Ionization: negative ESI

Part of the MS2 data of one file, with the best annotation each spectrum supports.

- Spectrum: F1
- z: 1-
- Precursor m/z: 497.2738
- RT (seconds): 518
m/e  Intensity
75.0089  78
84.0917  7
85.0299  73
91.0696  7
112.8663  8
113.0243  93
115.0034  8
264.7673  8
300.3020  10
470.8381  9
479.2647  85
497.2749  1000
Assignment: Likely formula C26H42O9 ([M-H]-, ion C26H41O9-).
Peak formulas, by exact mass: 75.0089 C2H3O3-; 85.0299 C4H5O2-; 113.0243 C5H5O3-; 115.0034 C4H3O4-; 479.2647 C26H39O8- loss of H2O; 497.2749 C26H41O9- precursor

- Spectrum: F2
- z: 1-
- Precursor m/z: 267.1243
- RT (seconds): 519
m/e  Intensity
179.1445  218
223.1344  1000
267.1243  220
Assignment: Likely formula C14H20O5 ([M-H]-, ion C14H19O5-).
Structure candidates for C14H20O5 [M-H]-, most likely first: CCCCCc1oc(CCC(=O)O)c(C(=O)O)c1C, p=45%; 2-(2-carboxyethyl)-4,5-dipropylfuran-3-carboxylic acid, CCCc1oc(CCC(=O)O)c(C(=O)O)c1CCC, p=4%; not listed, p=51%
Peak formulas, by exact mass: 179.1445 C12H19O- loss of C2O4; 223.1344 C13H19O3- loss of CO2; 267.1243 C14H19O5- precursor

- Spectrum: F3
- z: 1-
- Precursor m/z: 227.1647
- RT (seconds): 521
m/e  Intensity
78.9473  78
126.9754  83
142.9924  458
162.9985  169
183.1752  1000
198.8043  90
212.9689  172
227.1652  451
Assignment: Likely formula C13H24O3 ([M-H]-, ion C13H23O3-).
Structure candidates for C13H24O3 [M-H]-, most likely first: 3-oxo-tridecanoic acid, CCCCCCCCCCC(=O)CC(=O)O, p=11%; not listed, p=89%
Peak formulas, by exact mass: 183.1752 C12H23O- loss of CO2; 227.1652 C13H23O3- precursor

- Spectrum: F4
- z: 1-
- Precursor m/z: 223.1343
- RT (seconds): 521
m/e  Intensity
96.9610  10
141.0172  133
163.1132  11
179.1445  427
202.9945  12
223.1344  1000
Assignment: Composition C13H19O3-; not identified further. Possibly formed in the source.
Peak formulas, by exact mass: 179.1445 C12H19O- loss of CO2; 223.1344 C13H19O3- precursor

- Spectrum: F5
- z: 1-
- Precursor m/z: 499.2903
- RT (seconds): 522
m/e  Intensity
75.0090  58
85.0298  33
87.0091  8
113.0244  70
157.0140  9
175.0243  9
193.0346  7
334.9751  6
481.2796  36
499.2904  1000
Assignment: Likely formula C26H44O9 ([M-H]-, ion C26H43O9-).
Peak formulas, by exact mass: 75.0090 C2H3O3-; 85.0298 C4H5O2-; 87.0091 C3H3O3-; 113.0244 C5H5O3-; 157.0140 C6H5O5-; 175.0243 C6H7O6-; 193.0346 C6H9O7-; 481.2796 C26H41O8- loss of H2O; 499.2904 C26H43O9- precursor
